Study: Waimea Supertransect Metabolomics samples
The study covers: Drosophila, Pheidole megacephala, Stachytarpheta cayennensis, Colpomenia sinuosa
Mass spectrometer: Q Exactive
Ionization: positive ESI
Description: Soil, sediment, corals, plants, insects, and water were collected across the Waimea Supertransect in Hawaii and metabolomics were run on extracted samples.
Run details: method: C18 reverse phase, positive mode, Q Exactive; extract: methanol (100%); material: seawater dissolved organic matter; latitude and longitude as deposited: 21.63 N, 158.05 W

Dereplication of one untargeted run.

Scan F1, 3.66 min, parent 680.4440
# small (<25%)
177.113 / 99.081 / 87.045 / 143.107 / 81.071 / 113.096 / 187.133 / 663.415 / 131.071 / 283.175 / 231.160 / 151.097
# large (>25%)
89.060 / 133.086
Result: C30H66NO15+; most likely C30H62O15 as [M+NH4]+. No structure assigned. Likely class: Organooxygen compounds. Estimated probability 0.98.
Candidates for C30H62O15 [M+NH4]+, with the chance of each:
  CCC(COCCOCCOCCOCCO)(COCCOCCOCCOCCO)COCCOCCOCCOCCO (in silico), p=10%
  OCCOCCOCCOCCOCCOCCOCCCCOCCOCCOCCOCCOCCOCCOCCO, p=4%
  something else, p=86%
Peak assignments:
  81.071 C6H9+
  87.045 C4H7O2+
  89.060 C4H9O2+
  99.081 C6H11O+
  113.096 C7H13O+
  133.086 C6H13O3+
  143.107 C8H15O2+
  177.113 C8H17O4+
  187.133 C10H19O3+

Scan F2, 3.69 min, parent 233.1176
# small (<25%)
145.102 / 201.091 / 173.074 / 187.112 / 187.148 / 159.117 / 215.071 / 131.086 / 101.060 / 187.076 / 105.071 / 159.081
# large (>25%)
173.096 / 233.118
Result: Composition C14H17O3+; not identified further. Estimated probability 1.00.
Peak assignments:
  101.060 C5H9O2+
  105.071 C8H9+
  131.086 C10H11+
  145.102 C11H13+
  159.081 C11H11O+
  159.117 C12H15+
  173.096 C12H13O+
  187.076 C12H11O2+
  187.112 C13H15O+
  201.091 C13H13O2+
  233.118 C14H17O3+ precursor

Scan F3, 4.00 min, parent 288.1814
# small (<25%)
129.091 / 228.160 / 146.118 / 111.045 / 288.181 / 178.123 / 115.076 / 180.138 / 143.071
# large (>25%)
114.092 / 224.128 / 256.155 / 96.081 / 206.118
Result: C14H26NO5+; most likely C14H25NO5 as [M+H]+. No structure assigned. Likely class: Fatty Acyls. Estimated probability 1.00.
Candidates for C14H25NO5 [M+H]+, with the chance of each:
  COC(=O)CCCCCNC(=O)CCCCCC(=O)O (in silico), p=10%
  COC(=O)CCCCCNC(=O)CCCCC(=O)OC (in silico), p=5%
  something else, p=85%
Peak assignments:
  96.081 C6H10N+
  111.045 C6H7O2+
  114.092 C6H12NO+
  115.076 C6H11O2+
  129.091 C7H13O2+
  146.118 C7H16NO2+
  178.123 C11H16NO+
  180.138 C11H18NO+
  206.118 C12H16NO2+
  224.128 C12H18NO3+
  228.160 C12H22NO3+
  256.155 C13H22NO4+
  288.181 C14H26NO5+ precursor

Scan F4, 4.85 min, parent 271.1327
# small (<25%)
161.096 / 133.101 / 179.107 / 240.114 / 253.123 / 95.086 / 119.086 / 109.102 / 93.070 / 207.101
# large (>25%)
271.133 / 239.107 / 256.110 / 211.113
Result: Composition C17H19O3+; not identified further. Estimated probability 1.00.
Peak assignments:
  93.070 C7H9+
  95.086 C7H11+
  109.102 C8H13+
  119.086 C9H11+
  133.101 C10H13+
  161.096 C11H13O+
  179.107 C11H15O2+
  211.113 C15H15O+
  239.107 C16H15O2+
  253.123 C17H17O2+
  256.110 C16H16O3+•
  271.133 C17H19O3+ precursor

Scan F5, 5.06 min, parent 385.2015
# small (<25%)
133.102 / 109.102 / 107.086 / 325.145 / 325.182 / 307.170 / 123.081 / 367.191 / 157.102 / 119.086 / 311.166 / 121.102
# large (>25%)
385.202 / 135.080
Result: Composition C23H29O5+; not identified further. Estimated probability 0.96.
Peak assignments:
  107.086 C8H11+
  109.102 C8H13+
  119.086 C9H11+
  121.102 C9H13+
  123.081 C8H11O+
  133.102 C10H13+
  135.080 C9H11O+
  157.102 C12H13+
  307.170 C21H23O2+
  311.166 C20H23O3+
  325.145 C20H21O4+
  325.182 C21H25O3+
  367.191 C23H27O4+
  385.202 C23H29O5+ precursor

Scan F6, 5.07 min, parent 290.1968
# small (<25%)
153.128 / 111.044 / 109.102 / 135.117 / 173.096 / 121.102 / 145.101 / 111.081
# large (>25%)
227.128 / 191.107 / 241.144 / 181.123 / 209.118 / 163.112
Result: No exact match. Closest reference: 4-Oxododecanedioic acid, O=C(O)CCCCCCCC(=O)CCC(=O)O ([M+NH4]+ 262.1649), shifted by +28.0313 (+C2H4). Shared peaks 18, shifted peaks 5. Likely C14H24O5, observed as [M+NH4]+. The formula is firmer than the structure.
Peak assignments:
  109.102 C8H13+
  111.044 C6H7O2+
  111.081 C7H11O+
  121.102 C9H13+
  135.117 C10H15+
  145.101 C11H13+
  153.128 C10H17O+
  163.112 C11H15O+
  173.096 C12H13O+
  181.123 C11H17O2+
  191.107 C12H15O2+
  209.118 C12H17O3+
  227.128 C12H19O4+

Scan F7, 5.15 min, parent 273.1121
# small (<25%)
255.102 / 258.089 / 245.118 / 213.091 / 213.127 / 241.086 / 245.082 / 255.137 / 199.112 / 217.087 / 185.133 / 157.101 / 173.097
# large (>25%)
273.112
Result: Composition C16H17O4+; not identified further. Estimated probability 1.00.
Peak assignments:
  157.101 C12H13+
  173.097 C12H13O+
  185.133 C14H17+
  199.112 C14H15O+
  213.091 C14H13O2+
  217.087 C13H13O3+
  241.086 C15H13O3+
  245.082 C14H13O4+
  245.118 C15H17O3+
  255.102 C16H15O3+
  258.089 C15H14O4+•
  273.112 C16H17O4+ precursor

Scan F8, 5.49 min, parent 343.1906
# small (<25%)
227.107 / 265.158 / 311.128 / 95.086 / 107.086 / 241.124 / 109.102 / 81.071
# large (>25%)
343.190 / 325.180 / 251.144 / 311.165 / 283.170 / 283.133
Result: Composition C21H27O4+; not identified further. Estimated probability 0.99.
Peak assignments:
  81.071 C6H9+
  95.086 C7H11+
  107.086 C8H11+
  109.102 C8H13+
  227.107 C15H15O2+
  241.124 C16H17O2+
  251.144 C18H19O+
  265.158 C19H21O+
  283.133 C18H19O3+
  283.170 C19H23O2+
  311.165 C20H23O3+
  325.180 C21H25O3+
  343.190 C21H27O4+ precursor

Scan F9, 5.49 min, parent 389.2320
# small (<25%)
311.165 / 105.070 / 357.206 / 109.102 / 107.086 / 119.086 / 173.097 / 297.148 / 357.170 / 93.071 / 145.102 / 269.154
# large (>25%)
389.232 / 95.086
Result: Composition C23H33O5+; not identified further. Estimated probability 0.96.
Peak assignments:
  93.071 C7H9+
  95.086 C7H11+
  105.070 C8H9+
  107.086 C8H11+
  109.102 C8H13+
  119.086 C9H11+
  145.102 C11H13+
  173.097 C12H13O+
  269.154 C18H21O2+
  311.165 C20H23O3+
  357.206 C22H29O4+
  389.232 C23H33O5+ precursor

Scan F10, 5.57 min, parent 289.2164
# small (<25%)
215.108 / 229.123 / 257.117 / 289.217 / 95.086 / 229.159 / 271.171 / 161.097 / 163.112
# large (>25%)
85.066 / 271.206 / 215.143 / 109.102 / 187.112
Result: Composition C19H29O2+; not identified further. Estimated probability 1.00.
Peak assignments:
  85.066 C5H9O+
  95.086 C7H11+
  109.102 C8H13+
  161.097 C11H13O+
  163.112 C11H15O+
  187.112 C13H15O+
  215.143 C15H19O+
  229.159 C16H21O+
  271.206 C19H27O+
  289.217 C19H29O2+ precursor

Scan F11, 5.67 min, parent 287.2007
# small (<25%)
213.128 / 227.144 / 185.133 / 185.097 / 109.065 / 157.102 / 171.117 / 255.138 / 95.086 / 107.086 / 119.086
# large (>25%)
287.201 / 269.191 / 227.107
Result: Composition C19H27O2+; not identified further. Estimated probability 0.99.
Peak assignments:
  95.086 C7H11+
  107.086 C8H11+
  109.065 C7H9O+
  119.086 C9H11+
  157.102 C12H13+
  171.117 C13H15+
  185.097 C13H13O+
  185.133 C14H17+
  213.128 C15H17O+
  227.144 C16H19O+
  269.191 C19H25O+
  287.201 C19H27O2+ precursor

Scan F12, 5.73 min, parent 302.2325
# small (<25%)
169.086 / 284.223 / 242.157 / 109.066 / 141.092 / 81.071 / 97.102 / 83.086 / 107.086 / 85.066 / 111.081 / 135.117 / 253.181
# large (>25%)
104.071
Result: Composition C16H32NO4+; not identified further. Estimated probability 0.99.
Peak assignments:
  81.071 C6H9+
  97.102 C7H13+
  104.071 C4H10NO2+
  109.066 C7H9O+
  141.092 C8H13O2+
  284.223 C16H30NO3+
